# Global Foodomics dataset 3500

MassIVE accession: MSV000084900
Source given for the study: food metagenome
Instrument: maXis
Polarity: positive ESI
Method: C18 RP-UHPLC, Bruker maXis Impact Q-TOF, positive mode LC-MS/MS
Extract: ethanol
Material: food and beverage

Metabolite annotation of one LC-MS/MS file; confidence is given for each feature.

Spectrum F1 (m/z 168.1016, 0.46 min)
mass=91.0543;height=100 <C7H7+ loss of C2H7NO2>|mass=92.0573;height=8|mass=95.0506;height=7|mass=103.0550;height=11 <C8H7+ loss of CH7NO2>|mass=105.0434;height=8|mass=107.0335;height=4|mass=108.0563;height=6|mass=119.0273;height=6|mass=119.0484;height=40 <C8H7O+ loss of CH7NO>|mass=120.0526;height=5|
mass=121.0654;height=28|mass=123.0433;height=14|mass=124.0481;height=4|mass=136.0510;height=26 <C8H8O2+•>|mass=151.0757;height=31 <C9H11O2+ loss of NH3>|mass=152.0771;height=5
-> [M+H]+ of C9H13NO2. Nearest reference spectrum 3-methoxytyramine, COc1cc(CCN)ccc1O; the fit is partial, so an isomer is as likely. Compound class: Benzenoids / Phenols.

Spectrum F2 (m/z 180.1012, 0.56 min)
mass=91.0561;height=7|mass=103.0521;height=8|mass=105.0441;height=6|mass=105.0698;height=9 <C8H9+ loss of C2H5NO2>|mass=106.0745;height=5|mass=118.0640;height=7 <C8H8N+ loss of C2H6O2>|mass=119.0725;height=50 <C8H9N+•>|mass=120.0744;height=12|mass=134.0965;height=100 <C9H12N+ loss of CH2O2>|mass=135.0995;height=11|
mass=162.0921;height=6 <C10H12NO+ loss of H2O>
-> C10H14NO2+; most likely C10H13NO2 as [M+H]+. No structure assigned. Confidence 0.99.
Candidates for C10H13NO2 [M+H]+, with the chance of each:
  N-Methylphenylalanine, CNC(Cc1ccccc1)C(=O)O 46%
  something else 54%

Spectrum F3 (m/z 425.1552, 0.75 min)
mass=160.0753;height=100 <C10H10NO+>|mass=161.0783;height=10|mass=202.0862;height=12 <C12H12NO2+>|mass=408.1280;height=3|mass=425.1519;height=2 <C19H25N2O9+ (precursor)>
-> C19H25N2O9+; most likely C19H24N2O9 as [M+H]+. No structure assigned. Confidence 0.96.

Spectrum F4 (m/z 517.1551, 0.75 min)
mass=163.0397;height=13 <C9H7O3+>|mass=217.0488;height=29 <C12H9O4+>|mass=229.0490;height=28 <C13H9O4+>|mass=247.0593;height=100 <C13H11O5+>|mass=248.0603;height=13|mass=259.0591;height=65 <C14H11O5+>|mass=260.0631;height=14|mass=271.0565;height=33|mass=272.0642;height=15|mass=273.0739;height=12 <C15H13O5+>|
mass=277.0705;height=51 <C14H13O6+>|mass=283.0599;height=14 <C16H11O5+>|mass=287.0892;height=13 <C16H15O5+>|mass=301.0690;height=86|mass=313.0710;height=43|mass=314.0750;height=14|mass=325.0689;height=50|mass=331.0810;height=53|mass=332.0887;height=19 <C17H16O7+•>|mass=337.0894;height=13 <C16H17O8+ loss of C6H12O6>|
mass=343.0820;height=33|mass=349.0915;height=44 <C17H17O8+ loss of C5H12O6>|mass=361.0898;height=49|mass=379.0998;height=54 <C18H19O9+ loss of C4H10O5>|mass=385.0897;height=15 <C20H17O8+ loss of C2H12O6>|mass=403.1017;height=17 <C20H19O9+ loss of C2H10O5>|mass=445.1089;height=24 <C22H21O10+ loss of H8O4>|mass=463.1234;height=16 <C22H23O11+ loss of 3 H2O>
-> C22H29O14+; most likely C22H28O14 as [M+H]+. No structure assigned. Confidence 0.96.
Candidates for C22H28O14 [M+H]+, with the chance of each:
  CC(=CC(=O)O)c1c(O)c(C2OC(CO)C(O)C(O)C2O)c2c(c1O)C1OC(CO)C(O)C(O)C1O2 18%
  Cc1cc(=O)c2c(O)c(C3OC(CO)C(O)C(O)C3O)c(O)c(C3OC(CO)C(O)C(O)C3O)c2o1 (in silico) 12%
  something else 70%

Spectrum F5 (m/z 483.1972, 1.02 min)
mass=127.0384;height=5 <C6H7O3+>|mass=145.0495;height=2|mass=160.0753;height=100 <C10H10NO+>|mass=161.0785;height=12|mass=177.1018;height=4 <C10H13N2O+>|mass=202.0851;height=5 <C12H12NO2+>|mass=322.1272;height=3|mass=483.1966;height=11 <C22H31N2O10+ (precursor)>
-> Composition C22H31N2O10+; not identified further. Confidence 0.96.

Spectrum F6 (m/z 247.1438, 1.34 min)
mass=115.0538;height=3|mass=117.0694;height=3|mass=118.0649;height=37 <C8H8N+ loss of C6H11NO2>|mass=119.0684;height=3|mass=142.0651;height=7 <C10H8N+ loss of C4H11NO2>|mass=143.0723;height=14 <C10H9N+•>|mass=144.0803;height=33 <C10H10N+ loss of C4H9NO2>|mass=145.0839;height=4|mass=146.0597;height=100 <C9H8NO+ loss of C5H11NO>|mass=147.0631;height=8|
mass=170.0597;height=12 <C11H8NO+ loss of C3H11NO>|mass=188.0704;height=35 <C11H10NO2+ loss of C3H9N>|mass=189.0736;height=3
-> Composition C14H19N2O2+; not identified further. Class: Carboxylic acids and derivatives. Confidence 1.00.

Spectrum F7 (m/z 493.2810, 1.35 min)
mass=144.0809;height=3|mass=146.0588;height=10|mass=188.0705;height=100 <C11H10NO2+>|mass=189.0740;height=12|mass=247.1431;height=27 <C14H19N2O2+>|mass=248.1463;height=4
-> Composition C28H37N4O4+; not identified further. Confidence 0.99.
Candidates, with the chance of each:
  Hypaphorine, C[N+](C)(C)C(Cc1c[nH]c2ccccc12)C(=O)O as [2M+H]+ 30%
  3-(1H-indol-3-yl)-2-(propylamino)propanoic acid, CCCNC(Cc1c[nH]c2ccccc12)C(=O)O as [2M+H]+ 20%
  3-(1H-indol-3-yl)-2-(propan-2-ylamino)propanoic acid, CC(C)NC(Cc1c[nH]c2ccccc12)C(=O)O as [2M+H]+ 8%
  3-(1H-indol-3-yl)-3-(propan-2-ylamino)propanoic acid, CC(C)NC(CC(=O)O)c1c[nH]c2ccccc12 as [2M+H]+ 3%
  something else 39%

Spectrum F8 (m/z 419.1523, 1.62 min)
mass=99.0452;height=4|mass=109.0276;height=2 <C6H5O2+>|mass=110.0588;height=4|mass=127.0382;height=9 <C6H7O3+>|mass=134.0598;height=3|mass=145.0477;height=6 <C4H10NaO4+>|mass=147.0465;height=2|mass=152.0717;height=3|mass=172.0735;height=2|mass=185.0454;height=2 <C8H9O5+>|
mass=275.1105;height=14|mass=317.1210;height=5|mass=357.1527;height=21 <C15H26NaO8+ loss of CH2O3>|mass=358.1595;height=2|mass=359.1323;height=17|mass=360.1308;height=3|mass=401.1384;height=3 <C16H26NaO10+ loss of H2O>|mass=419.1534;height=100 <C16H28NaO11+ (precursor)>
-> C16H28NaO11+; most likely C16H28O11 as [M+Na]+. No structure assigned. Confidence 0.93.
Candidates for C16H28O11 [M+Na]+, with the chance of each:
  CC(O)C(C)OC1OC(COC(=O)CC(C)(O)CC(=O)O)C(O)C(O)C1O (in silico) 10%
  something else 90%

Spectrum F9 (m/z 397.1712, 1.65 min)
mass=81.0353;height=7|mass=85.0286;height=17 <C4H5O2+>|mass=97.0285;height=8 <C5H5O2+>|mass=99.0450;height=20 <C5H7O2+>|mass=103.0392;height=62 <C4H7O3+>|mass=104.0438;height=6|mass=109.0271;height=9 <C6H5O2+>|mass=127.0384;height=100 <C6H7O3+>|mass=145.0482;height=38 <C6H9O4+>|mass=146.0547;height=7|
mass=163.0627;height=13|mass=187.0604;height=5 <C8H11O5+>|mass=196.0681;height=6|mass=205.0717;height=8 <C8H13O6+ loss of C8H16O5>|mass=219.0212;height=5|mass=268.0441;height=6
-> C16H29O11+; most likely C16H28O11 as [M+H]+. No structure assigned. Class: Saccharolipids. Confidence 0.98.

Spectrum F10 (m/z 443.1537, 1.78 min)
mass=73.0292;height=7 <C3H5O2+>|mass=85.0290;height=6 <C4H5O2+>|mass=103.0554;height=22|mass=131.0489;height=79 <C9H7O+>|mass=132.0512;height=7|mass=137.0591;height=6 <C8H9O2+>|mass=149.0593;height=100 <C9H9O2+>|mass=150.0641;height=16|mass=161.0601;height=4
-> Composition C20H27O11+; not identified further. Confidence 0.99.
Candidates, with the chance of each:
  OCC=Cc1ccc(OC2OC(COC3OCC(O)C(O)C3O)C(O)C(O)C2O)c(O)c1 as [M+H-H2O]+ (in silico) 5%
  1-O-E-Cinnamoyl-(6-arabinosylglucose), O=C(C=Cc1ccccc1)OC1OC(COC2OC(CO)C(O)C2O)C(O)C(O)C1O as [M+H]+ 5%
  something else 90%

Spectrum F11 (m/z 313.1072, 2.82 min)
mass=105.0328;height=8 <C7H5O+>|mass=123.0437;height=100 <C7H7O2+ loss of C11H10O3>|mass=124.0479;height=5|mass=149.0596;height=14 <C9H9O2+ loss of C9H8O3>|mass=173.0592;height=55 <C11H9O2+ loss of C7H8O3>|mass=174.0616;height=8|mass=179.0900;height=2|mass=203.0841;height=6 <C16H11+ loss of C2H6O5>|mass=204.0888;height=2|mass=231.0777;height=5|
mass=234.0642;height=4|mass=247.0765;height=2|mass=249.0899;height=3|mass=259.0680;height=2|mass=262.0684;height=2|mass=277.0883;height=9|mass=278.0929;height=2|mass=280.0735;height=3
-> C18H17O5+; most likely C18H16O5 as [M+H]+. No structure assigned. Confidence 0.91.

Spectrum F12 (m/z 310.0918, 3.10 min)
mass=89.0343;height=2|mass=117.0322;height=17 <C8H5O+ loss of C6H11NO6>|mass=118.0370;height=3|mass=123.0431;height=5 <C7H7O2+ loss of C7H9NO5>|mass=131.0001;height=2|mass=133.0663;height=2|mass=134.0360;height=2|mass=145.0285;height=62 <C9H5O2+ loss of C5H11NO5>|mass=146.0309;height=8|mass=147.0410;height=8|
mass=149.0154;height=2|mass=149.0590;height=11 <C9H9O2+ loss of C5H7NO5>|mass=150.0628;height=2|mass=167.0223;height=2|mass=173.0598;height=3|mass=177.0546;height=100 <C10H9O3+ loss of C4H7NO4>|mass=178.0586;height=7
-> Composition C14H16NO7+; not identified further. Confidence 0.99.

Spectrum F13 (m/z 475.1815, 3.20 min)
mass=71.0511;height=4|mass=84.0454;height=5|mass=85.0291;height=14 <C4H5O2+>|mass=110.0713;height=21|mass=123.0452;height=8|mass=125.0597;height=5 <C7H9O2+>|mass=129.0536;height=6 <C6H9O3+>|mass=130.0490;height=7|mass=147.0491;height=3|mass=147.0750;height=6|
mass=149.0599;height=10 <C9H9O2+>|mass=155.0931;height=2|mass=159.0284;height=3|mass=161.0624;height=3|mass=167.0695;height=100 <C9H11O3+>|mass=168.0736;height=10|mass=169.0492;height=3|mass=183.1137;height=2|mass=255.1089;height=4|mass=275.1250;height=3|
mass=277.0868;height=3|mass=283.0973;height=2|mass=367.2114;height=5|mass=367.7163;height=3|mass=435.7537;height=4|mass=449.7395;height=3|mass=473.1773;height=2|mass=475.1779;height=2 <C21H31O12+ (precursor)>
-> Composition C21H31O12+; not identified further. Confidence 0.99.

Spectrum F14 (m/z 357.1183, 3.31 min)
mass=117.0331;height=7 <C8H5O+>|mass=145.0281;height=51 <C9H5O2+>|mass=146.0314;height=5|mass=149.0592;height=7 <C9H9O2+>|mass=177.0542;height=100 <C10H9O3+ loss of C6H12O6>|mass=178.0578;height=10
-> C16H21O9+; most likely C16H20O9 as [M+H]+. No structure assigned. Class: Cinnamic acids and derivatives. Confidence 0.99.
Candidates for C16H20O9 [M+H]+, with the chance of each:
  Feruloyl Hexoside, COc1cc(C=CC(=O)OC2OC(CO)C(O)C(O)C2O)ccc1O 20%
  HY-N2723, COc1cc(C=CC(=O)OCC2OC(O)C(O)C(O)C2O)ccc1O 8%
  something else 72%

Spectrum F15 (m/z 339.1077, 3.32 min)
mass=117.0334;height=13 <C8H5O+>|mass=145.0277;height=70 <C9H5O2+ loss of C7H14O6>|mass=146.0314;height=7|mass=149.0593;height=10 <C9H9O2+ loss of C7H10O6>|mass=177.0543;height=100 <C10H9O3+ loss of C6H10O5>|mass=178.0578;height=9|mass=321.0966;height=3
-> Composition C16H19O8+; not identified further. Class: Cinnamic acids and derivatives. Confidence 0.99.

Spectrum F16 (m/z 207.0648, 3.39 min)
mass=76.0320;height=10|mass=89.0391;height=21 <C7H5+ loss of C4H6O4>|mass=91.0549;height=96 <C7H7+ loss of C4H4O4>|mass=101.0392;height=12 <C8H5+ loss of C3H6O4>|mass=104.0247;height=11 <C7H4O+•>|mass=107.0493;height=17 <C7H7O+ loss of C4H4O3>|mass=117.0324;height=17 <C8H5O+ loss of C3H6O3>|mass=118.0405;height=19 <C8H6O+•>|mass=119.0487;height=88 <C8H7O+ loss of C3H4O3>|mass=120.0521;height=9|
mass=121.0309;height=16|mass=129.0449;height=12|mass=132.0198;height=47|mass=133.0291;height=9 <C8H5O2+ loss of C3H6O2>|mass=134.0320;height=15|mass=135.0454;height=35|mass=136.0504;height=18|mass=145.0281;height=8 <C9H5O2+ loss of C2H6O2>|mass=146.0336;height=8|mass=147.0444;height=100 <C9H7O2+ loss of C2H4O2>|
mass=148.0509;height=13 <C9H8O2+•>|mass=149.0218;height=72|mass=150.0327;height=8|mass=157.0380;height=22|mass=163.0372;height=11|mass=164.0481;height=18|mass=175.0390;height=17 <C10H7O3+ loss of CH4O>|mass=179.0702;height=23 <C10H11O3+ loss of CO>
-> Composition C11H11O4+; not identified further. Class: Cinnamic acids and derivatives. Confidence 1.00.

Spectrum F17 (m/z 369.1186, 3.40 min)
mass=91.0558;height=5|mass=119.0500;height=15 <C8H7O+>|mass=123.0449;height=8 <C7H7O2+>|mass=145.0281;height=5 <C9H5O2+>|mass=147.0435;height=42 <C9H7O2+>|mass=157.0369;height=6|mass=175.0386;height=83 <C10H7O3+ loss of C7H14O6>|mass=176.0420;height=8|mass=177.0502;height=6|mass=207.0255;height=6|
mass=207.0639;height=100 <C11H11O4+ loss of C6H10O5>|mass=208.0651;height=9
-> Composition C17H21O9+; not identified further. Class: Cinnamic acids and derivatives. Confidence 1.00.

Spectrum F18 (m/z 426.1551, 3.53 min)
mass=135.0416;height=3|mass=147.0431;height=15 <C9H7O2+>|mass=148.0514;height=7 <C9H8O2+•>|mass=149.0584;height=2 <C9H9O2+>|mass=152.0690;height=2|mass=163.0399;height=2 <C9H7O3+>|mass=185.0570;height=2|mass=186.0923;height=3 <C12H12NO+>|mass=204.1017;height=2 <C12H14NO2+>|mass=216.1029;height=2 <C13H14NO2+>|
mass=217.1053;height=2 <C10H17O5+>|mass=232.0969;height=34 <C13H14NO3+ loss of C10H10O4>|mass=233.1000;height=5|mass=235.0750;height=2 <C16H11O2+ loss of C7H13NO5>|mass=247.0761;height=2 <C17H11O2+ loss of C6H13NO5>|mass=257.0830;height=2|mass=260.0910;height=3 <C14H14NO4+ loss of C9H10O3>|mass=261.1009;height=5 <C14H15NO4+•>|mass=262.1086;height=4 <C14H16NO4+ loss of C9H8O3>|mass=265.0841;height=3 <C17H13O3+ loss of C6H11NO4>|
mass=275.0704;height=3 <C18H11O3+ loss of C5H13NO4>|mass=277.0835;height=2 <C18H13O3+ loss of C5H11NO4>|mass=293.0796;height=5 <C18H13O4+ loss of C5H11NO3>|mass=396.1440;height=6 <C22H22NO6+ loss of CH2O>|mass=397.1477;height=2|mass=408.1454;height=5 <C23H22NO6+ loss of H2O>|mass=409.1518;height=2|mass=426.1547;height=100 <C23H24NO7+ (precursor)>
-> Formula C23H23NO7 ([M+H]+), rings plus double bonds: 13. No structure assigned.

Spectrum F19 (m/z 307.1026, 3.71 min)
mass=69.0341;height=3|mass=71.0498;height=2|mass=81.0336;height=9 <C5H5O+>|mass=85.0291;height=24 <C4H5O2+>|mass=97.0291;height=10 <C5H5O2+>|mass=99.0440;height=49 <C5H7O2+>|mass=103.0389;height=59 <C4H7O3+>|mass=104.0419;height=3|mass=109.0280;height=17 <C6H5O2+ loss of C6H14O7>|mass=127.0389;height=100 <C6H7O3+ loss of C6H12O6>|
mass=128.0429;height=7|mass=145.0487;height=25 <C6H9O4+ loss of C6H10O5>|mass=146.0548;height=2|mass=163.0589;height=5 <C6H11O5+ loss of C6H8O4>|mass=187.0596;height=4
-> Composition C12H19O9+; not identified further. Confidence 1.00.
Candidates, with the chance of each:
  CC(O)(CC(=O)O)CC(=O)OCC1OC(O)C(O)C(O)C1O as [M+H-H2O]+ 30%
  OCC1=CC(O)C(O)C(OC2C(CO)OC(O)C(O)C2O)O1 as [M+H-H2O]+ 4%
  CC(=O)OCC1OC(OC2COC(=O)C2)C(O)C(O)C1O as [M+H]+ (in silico) 4%
  something else 62%

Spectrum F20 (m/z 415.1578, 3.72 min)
mass=81.0347;height=1|mass=98.9781;height=1|mass=127.0389;height=3 <C6H7O3+>|mass=149.0614;height=4|mass=151.1104;height=2 <C10H15O+>|mass=158.9970;height=3|mass=167.0694;height=4 <C9H11O3+>|mass=177.0047;height=2|mass=185.0401;height=1|mass=219.0184;height=1|
mass=237.0278;height=1|mass=261.0263;height=2|mass=271.1159;height=7|mass=272.1106;height=1|mass=283.0766;height=2 <C11H16NaO7+ loss of C6H12O3>|mass=285.0920;height=4 <C11H18NaO7+ loss of C6H10O3>|mass=287.0742;height=5|mass=305.0915;height=6|mass=323.0952;height=1|mass=329.0824;height=3 <C12H18NaO9+ loss of C5H10O>|
mass=345.0835;height=7|mass=347.0960;height=17|mass=348.1003;height=4|mass=353.1588;height=19 <C16H26NaO7+ loss of CH2O3>|mass=354.1607;height=4|mass=355.1361;height=7 <C15H24NaO8+ loss of C2H4O2>|mass=397.1494;height=2 <C17H26NaO9+ loss of H2O>|mass=415.1577;height=100 <C17H28NaO10+ (precursor)>
-> C17H28NaO10+; most likely C17H28O10 as [M+Na]+. No structure assigned. Confidence 0.97.
Candidates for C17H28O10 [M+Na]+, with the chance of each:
  CC(C)=CCOC1OC(COC(=O)CC(C)(O)CC(=O)O)C(O)C(O)C1O (in silico) 6%
  C=CC(C)(C)OC1OC(COC(=O)CC(C)(O)CC(=O)O)C(O)C(O)C1O (in silico) 5%
  something else 89%

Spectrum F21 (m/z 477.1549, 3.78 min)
mass=123.0439;height=100 <C7H7O2+>|mass=124.0477;height=5|mass=131.0498;height=3|mass=135.0431;height=4|mass=147.0432;height=18 <C9H7O2+>|mass=148.0492;height=7|mass=149.0583;height=4 <C9H9O2+>|mass=163.0391;height=4|mass=173.0599;height=20 <C11H9O2+>|mass=185.0603;height=4|
mass=235.0752;height=3|mass=237.0919;height=4|mass=249.0894;height=3|mass=257.0787;height=3|mass=263.0704;height=5 <C17H11O3+>|mass=265.0843;height=7 <C17H13O3+>|mass=266.0903;height=3|mass=281.0792;height=3|mass=293.0827;height=4 <C18H13O4+ loss of C9H12O4>|mass=294.0891;height=3|
mass=295.0979;height=5 <C18H15O4+ loss of C9H10O4>|mass=307.0968;height=11 <C19H15O4+ loss of C8H10O4>|mass=308.1016;height=4|mass=319.0960;height=19 <C20H15O4+ loss of C7H10O4>|mass=320.0997;height=5|mass=337.1076;height=7 <C20H17O5+ loss of C7H8O3>|mass=459.1445;height=3|mass=475.2491;height=9
-> Composition C27H25O8+; not identified further. This ion alone may not settle the call. Confidence 0.94.

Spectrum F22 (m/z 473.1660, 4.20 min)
mass=97.0285;height=8 <C5H5O2+>|mass=99.0435;height=12 <C5H7O2+>|mass=103.0388;height=29 <C4H7O3+>|mass=109.0283;height=8 <C6H5O2+>|mass=123.0417;height=11|mass=127.0385;height=100 <C6H7O3+>|mass=128.0424;height=6|mass=135.0447;height=15 <C8H7O2+>|mass=145.0500;height=38 <C6H9O4+>|mass=147.0432;height=15 <C9H7O2+>|
mass=148.0561;height=7|mass=163.0580;height=6|mass=167.0713;height=8 <C9H11O3+>|mass=173.0607;height=9 <C11H9O2+>|mass=177.0543;height=34 <C10H9O3+>|mass=178.0598;height=8|mass=201.0550;height=12 <C12H9O3+>|mass=231.0671;height=8|mass=243.0666;height=18 <C14H11O4+>|mass=261.0758;height=9 <C14H13O5+>|
mass=263.0672;height=8|mass=265.0846;height=9|mass=271.0814;height=7 <C12H15O7+>|mass=293.0776;height=6|mass=385.1850;height=8 <C19H29O8+ loss of C2O4>|mass=401.0541;height=6|mass=427.1935;height=18|mass=471.1851;height=11
-> C21H29O12+; most likely C21H28O12 as [M+H]+. No structure assigned. Class: Saccharolipids. Confidence 0.93.
